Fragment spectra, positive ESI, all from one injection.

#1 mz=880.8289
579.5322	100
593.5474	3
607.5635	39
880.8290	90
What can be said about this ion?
Ion C55H110NO6+, likely [M+NH4]+ of C55H106O6; structure open. Estimated probability 1.00. Elutes at 662 s.
Peak formulas, by exact mass: 579.5322 = C37H71O4+; 607.5635 = C39H75O4+; 880.8290 = C55H110NO6+ precursor

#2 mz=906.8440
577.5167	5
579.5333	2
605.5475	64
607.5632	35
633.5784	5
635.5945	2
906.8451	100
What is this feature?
[M+NH4]+ of TG 54:1, C57H108O6 (rule-based lipid annotation). Elutes at 664 s.
Peak formulas, by exact mass: 577.5167 = C37H69O4+; 605.5475 = C39H73O4+; 607.5632 = C39H75O4+; 633.5784 = C41H77O4+; 906.8451 = C57H112NO6+ precursor

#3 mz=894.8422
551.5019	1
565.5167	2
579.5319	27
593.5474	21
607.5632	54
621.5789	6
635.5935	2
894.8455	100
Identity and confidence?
triacylglycerol; TG 53:0; C56H108O6; [M+NH4]+. Elutes at 670 s.
Peak formulas, by exact mass: 579.5319 = C37H71O4+; 593.5474 = C38H73O4+; 607.5632 = C39H75O4+; 621.5789 = C40H77O4+; 894.8455 = C56H112NO6+ precursor

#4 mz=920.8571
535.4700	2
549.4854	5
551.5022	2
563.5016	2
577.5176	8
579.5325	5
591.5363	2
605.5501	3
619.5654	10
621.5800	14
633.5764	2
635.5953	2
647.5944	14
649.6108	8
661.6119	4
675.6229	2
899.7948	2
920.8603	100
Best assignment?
Lipid: TG 55:1 (C58H110O6, [M+NH4]+). Only the total of carbons and double bonds is known. Elutes at 671 s.
Peak formulas, by exact mass: 535.4700 = C34H63O4+; 549.4854 = C35H65O4+; 551.5022 = C35H67O4+; 563.5016 = C36H67O4+; 577.5176 = C37H69O4+; 579.5325 = C37H71O4+; 605.5501 = C39H73O4+; 619.5654 = C40H75O4+; 621.5800 = C40H77O4+; 633.5764 = C41H77O4+; 635.5953 = C41H79O4+; 647.5944 = C42H79O4+; 649.6108 = C42H81O4+; 661.6119 = C43H81O4+; 675.6229 = C44H83O4+; 920.8603 = C58H114NO6+ precursor

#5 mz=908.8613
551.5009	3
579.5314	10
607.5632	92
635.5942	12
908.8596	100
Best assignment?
Level 3: TG 54:0 | C57H110O6 | [M+NH4]+. Elutes at 675 s.
Peak formulas, by exact mass: 579.5314 = C37H71O4+; 607.5632 = C39H75O4+; 635.5942 = C41H79O4+; 908.8596 = C57H114NO6+ precursor

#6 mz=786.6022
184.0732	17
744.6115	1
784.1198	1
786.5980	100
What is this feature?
Composition C44H85NO8P+; not identified further. Class: Glycerophospholipids. Estimated probability 0.91. Elutes at 678 s.
Peak formulas, by exact mass: 184.0732 = C5H15NO4P+; 786.5980 = C44H85NO8P+ precursor

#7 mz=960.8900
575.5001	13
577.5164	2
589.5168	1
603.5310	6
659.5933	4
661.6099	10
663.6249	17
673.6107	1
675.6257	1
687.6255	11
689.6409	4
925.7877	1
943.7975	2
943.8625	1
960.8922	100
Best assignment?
Lipid: TG 58:2 (C61H114O6, [M+NH4]+). Elutes at 681 s.
Peak formulas, by exact mass: 575.5001 = C37H67O4+; 577.5164 = C37H69O4+; 603.5310 = C39H71O4+; 659.5933 = C43H79O4+; 661.6099 = C43H81O4+; 663.6249 = C43H83O4+; 687.6255 = C45H83O4+; 689.6409 = C45H85O4+; 943.8625 = C61H115O6+ (loss of NH3); 960.8922 = C61H118NO6+ precursor

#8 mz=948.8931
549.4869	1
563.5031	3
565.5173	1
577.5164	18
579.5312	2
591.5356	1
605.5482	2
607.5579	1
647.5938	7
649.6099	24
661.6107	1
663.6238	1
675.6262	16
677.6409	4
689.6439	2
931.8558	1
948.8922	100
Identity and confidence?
Level 3: TG 57:1 | C60H114O6 | [M+NH4]+. Elutes at 685 s.
Peak formulas, by exact mass: 549.4869 = C35H65O4+; 563.5031 = C36H67O4+; 577.5164 = C37H69O4+; 579.5312 = C37H71O4+; 591.5356 = C38H71O4+; 605.5482 = C39H73O4+; 647.5938 = C42H79O4+; 649.6099 = C42H81O4+; 661.6107 = C43H81O4+; 663.6238 = C43H83O4+; 675.6262 = C44H83O4+; 677.6409 = C44H85O4+; 689.6439 = C45H85O4+; 948.8922 = C60H118NO6+ precursor

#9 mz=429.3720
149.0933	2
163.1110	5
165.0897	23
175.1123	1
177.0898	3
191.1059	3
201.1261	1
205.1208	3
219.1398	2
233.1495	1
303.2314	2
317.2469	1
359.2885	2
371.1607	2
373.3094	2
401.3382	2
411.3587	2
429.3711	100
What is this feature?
Composition C29H49O2+; not identified further. Class: Prenol lipids. Estimated probability 0.98. Elutes at 698 s.
Peak formulas, by exact mass: 163.1110 = C11H15O+; 165.0897 = C10H13O2+; 177.0898 = C11H13O2+; 191.1059 = C12H15O2+; 201.1261 = C14H17O+; 205.1208 = C13H17O2+; 303.2314 = C20H31O2+; 317.2469 = C21H33O2+; 373.3094 = C25H41O2+ (loss of C4H8); 401.3382 = C27H45O2+ (loss of C2H4); 411.3587 = C29H47O+ (loss of H2O); 429.3711 = C29H49O2+ precursor

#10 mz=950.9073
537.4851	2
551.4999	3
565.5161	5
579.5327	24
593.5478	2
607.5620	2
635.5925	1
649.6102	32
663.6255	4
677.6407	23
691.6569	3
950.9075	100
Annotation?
[M+NH4]+ of TG 57:0, C60H116O6 (rule-based lipid annotation). Elutes at 698 s.
Peak formulas, by exact mass: 537.4851 = C34H65O4+; 551.4999 = C35H67O4+; 565.5161 = C36H69O4+; 579.5327 = C37H71O4+; 593.5478 = C38H73O4+; 607.5620 = C39H75O4+; 649.6102 = C42H81O4+; 663.6255 = C43H83O4+; 677.6407 = C44H85O4+; 691.6569 = C45H87O4+; 950.9075 = C60H120NO6+ precursor

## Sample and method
Organism: Ovis aries
Study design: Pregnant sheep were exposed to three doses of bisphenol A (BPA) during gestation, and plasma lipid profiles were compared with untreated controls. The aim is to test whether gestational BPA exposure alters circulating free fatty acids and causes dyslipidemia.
This injection: material: plasma; treatment: gestational BPA; dose: medium
Dataset: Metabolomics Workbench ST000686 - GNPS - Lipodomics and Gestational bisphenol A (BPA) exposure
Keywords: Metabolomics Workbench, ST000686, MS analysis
